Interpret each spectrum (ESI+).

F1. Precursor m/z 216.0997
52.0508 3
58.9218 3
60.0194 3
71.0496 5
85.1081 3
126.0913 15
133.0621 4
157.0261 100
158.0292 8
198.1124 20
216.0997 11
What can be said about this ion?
Composition C11H15NNaO2+; not identified further. Another ion of the same compound would help confirm this. It comes off at 108 s.
Annotated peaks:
216.0997 precursor
157.0261 C8H6NaO2+ (loss of C3H9N)
133.0621 C7H10NaO+ (loss of C4H5NO)
126.0913 C7H12NO+ (loss of C4H3NaO)
71.0496 C4H7O+ (loss of C7H8NNaO)

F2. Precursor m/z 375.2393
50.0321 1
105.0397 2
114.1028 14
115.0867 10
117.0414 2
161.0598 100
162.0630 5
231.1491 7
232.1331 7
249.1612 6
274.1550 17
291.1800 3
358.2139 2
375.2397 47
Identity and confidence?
Likely formula C20H30N4O3 ([M+H]+, ion C20H31N4O3+). Class: Cinnamic acids and derivatives. It comes off at 123 s.
Chance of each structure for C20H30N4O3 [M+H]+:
COc1ccc(C=CC(=O)NCCCCNC(=N)NCC2OC2(C)C)cc1 (in silico) (12%)
COc1ccc(C=CC(=O)NCCCCNC(=N)NCC=C(C)CO)cc1 (in silico) (3%)
something else (85%)
Annotated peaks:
375.2397 precursor
274.1550 C15H20N3O2+ (loss of C5H11NO)
232.1331 C14H18NO2+ (loss of C6H13N3O)
231.1491 C14H19N2O+ (loss of C6H12N2O2)
161.0598 C10H9O2+
115.0867 C5H11N2O+
114.1028 C5H12N3+

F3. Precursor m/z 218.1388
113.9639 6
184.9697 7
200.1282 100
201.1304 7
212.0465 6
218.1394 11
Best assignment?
Composition C10H20NO4+; not identified further. It comes off at 136 s.
Annotated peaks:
218.1394 precursor
200.1282 C10H18NO3+ (loss of H2O)

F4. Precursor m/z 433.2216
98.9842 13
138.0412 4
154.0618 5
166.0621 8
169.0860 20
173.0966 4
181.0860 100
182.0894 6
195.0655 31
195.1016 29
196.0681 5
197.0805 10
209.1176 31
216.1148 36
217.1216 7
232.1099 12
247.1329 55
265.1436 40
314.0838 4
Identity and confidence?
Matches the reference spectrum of 3,4-dimethyl-2,5-bis(3,4,5-trimethoxyphenyl)oxolane. Formula C24H32O7, ion [M+H]+, structure COc1cc(C2OC(c3cc(OC)c(OC)c(OC)c3)C(C)C2C)cc(OC)c1OC. Stereochemistry is not determined. Belongs to Lignans, neolignans and related compounds / Furanoid lignans. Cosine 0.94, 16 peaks. It comes off at 149 s.
Annotated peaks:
265.1436 C15H21O4+ (piece *C1OC(c2cc(OC)c(OC)c(OC)c2)C(C)C1C)
247.1329 C15H19O3+ (loss of C9H14O4)
232.1099 C14H16O3+•
217.1216 C14H17O2+
216.1148 C14H16O2+•
209.1176 C12H17O3+
197.0805 C10H13O4+
195.1016 C11H15O3+
195.0655 C10H11O4+
181.0860 C10H13O3+
173.0966 C12H13O+
169.0860 C9H13O3+ (piece *c1cc(OC)c(OC)c(OC)c1)

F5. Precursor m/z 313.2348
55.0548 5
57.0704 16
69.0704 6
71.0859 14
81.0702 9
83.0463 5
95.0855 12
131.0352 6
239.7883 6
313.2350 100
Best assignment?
Likely formula C16H34O4 ([M+Na]+, ion C16H34NaO4+). Class: Organooxygen compounds. Another ion of the same compound would help confirm this. It comes off at 155 s.
Annotated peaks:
313.2350 precursor
95.0855 C7H11+
83.0463 C3H8NaO+
81.0702 C6H9+
71.0859 C5H11+
69.0704 C5H9+
57.0704 C4H9+
55.0548 C4H7+

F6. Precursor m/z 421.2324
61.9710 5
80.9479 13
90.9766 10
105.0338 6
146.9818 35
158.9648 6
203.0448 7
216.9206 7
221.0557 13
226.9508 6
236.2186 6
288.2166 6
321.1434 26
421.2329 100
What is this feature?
[M+Na]+ of C18H39O7P: Tri(butoxyethyl)phosphate, CCCCOCCOP(=O)(OCCOCCCC)OCCOCCCC. Class: Organic phosphoric acids and derivatives. Another ion of the same compound would help confirm this. It comes off at 155 s.
Annotated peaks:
421.2329 precursor
321.1434 C12H27NaO6P+ (loss of C6H12O)
221.0557 C6H15NaO5P+
203.0448 C6H13NaO4P+
146.9818 C2H5NaO4P+
105.0338 C7H5O+

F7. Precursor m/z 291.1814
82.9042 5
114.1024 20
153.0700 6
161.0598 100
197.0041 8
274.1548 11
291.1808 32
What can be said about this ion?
Likely formula C15H22N4O2 ([M+H]+, ion C15H23N4O2+). Class: Cinnamic acids and derivatives. It comes off at 344 s.
Chance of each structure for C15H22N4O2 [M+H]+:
COc1ccc(C=CC(=O)NCCCCNC(=N)N)cc1 (in silico) (16%)
Cc1cc(C=CC(=O)NCCCCNC(=N)N)ccc1O (in silico) (3%)
COc1cccc(C=CC(=O)NCCCCNC(=N)N)c1 (in silico) (3%)
something else (78%)
Annotated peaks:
291.1808 precursor
274.1548 C15H20N3O2+ (loss of NH3)
161.0598 C10H9O2+ (loss of C5H14N4)
153.0700 C12H9+ (loss of C3H14N4O2)
114.1024 C5H12N3+ (loss of C10H11NO2)

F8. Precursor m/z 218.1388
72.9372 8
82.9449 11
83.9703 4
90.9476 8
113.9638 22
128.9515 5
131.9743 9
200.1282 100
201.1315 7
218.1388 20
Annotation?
Composition C10H20NO4+; not identified further. It comes off at 365 s.
Annotated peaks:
218.1388 precursor
200.1282 C10H18NO3+ (loss of H2O)

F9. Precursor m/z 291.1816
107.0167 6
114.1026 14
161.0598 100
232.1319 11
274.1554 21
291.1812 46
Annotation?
Likely formula C15H22N4O2 ([M+H]+, ion C15H23N4O2+). Class: Cinnamic acids and derivatives. It comes off at 601 s.
Chance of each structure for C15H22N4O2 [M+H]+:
COc1ccc(C=CC(=O)NCCCCNC(=N)N)cc1 (in silico) (16%)
Cc1cc(C=CC(=O)NCCCCNC(=N)N)ccc1O (in silico) (3%)
COc1cccc(C=CC(=O)NCCCCNC(=N)N)c1 (in silico) (3%)
something else (78%)
Annotated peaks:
291.1812 precursor
274.1554 C15H20N3O2+ (loss of NH3)
232.1319 C12H16N4O+•
161.0598 C10H9O2+ (loss of C5H14N4)
114.1026 C5H12N3+ (loss of C10H11NO2)

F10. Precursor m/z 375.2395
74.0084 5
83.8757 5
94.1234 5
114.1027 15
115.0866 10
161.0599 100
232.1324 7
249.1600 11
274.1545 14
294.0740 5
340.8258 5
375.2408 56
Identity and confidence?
Likely formula C20H30N4O3 ([M+H]+, ion C20H31N4O3+). Class: Cinnamic acids and derivatives. It comes off at 604 s.
Chance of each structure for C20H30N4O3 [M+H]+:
COc1ccc(C=CC(=O)NCCCCNC(=N)NCC2OC2(C)C)cc1 (in silico) (12%)
COc1ccc(C=CC(=O)NCCCCNC(=N)NCC=C(C)CO)cc1 (in silico) (3%)
something else (85%)
Annotated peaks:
375.2408 precursor
274.1545 C15H20N3O2+ (loss of C5H11NO)
249.1600 C14H21N2O2+ (loss of C6H10N2O)
232.1324 C14H18NO2+ (loss of C6H13N3O)
161.0599 C10H9O2+
115.0866 C5H11N2O+
114.1027 C5H12N3+

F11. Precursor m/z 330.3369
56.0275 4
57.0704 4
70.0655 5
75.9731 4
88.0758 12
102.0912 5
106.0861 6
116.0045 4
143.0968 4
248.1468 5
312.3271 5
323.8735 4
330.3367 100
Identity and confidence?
Composition C20H44NO2+; not identified further. It comes off at 638 s.
Annotated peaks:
330.3367 precursor
312.3271 C20H42NO+ (loss of H2O)
57.0704 C4H9+

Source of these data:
MS platform: Q Exactive
Run type: blank
Method: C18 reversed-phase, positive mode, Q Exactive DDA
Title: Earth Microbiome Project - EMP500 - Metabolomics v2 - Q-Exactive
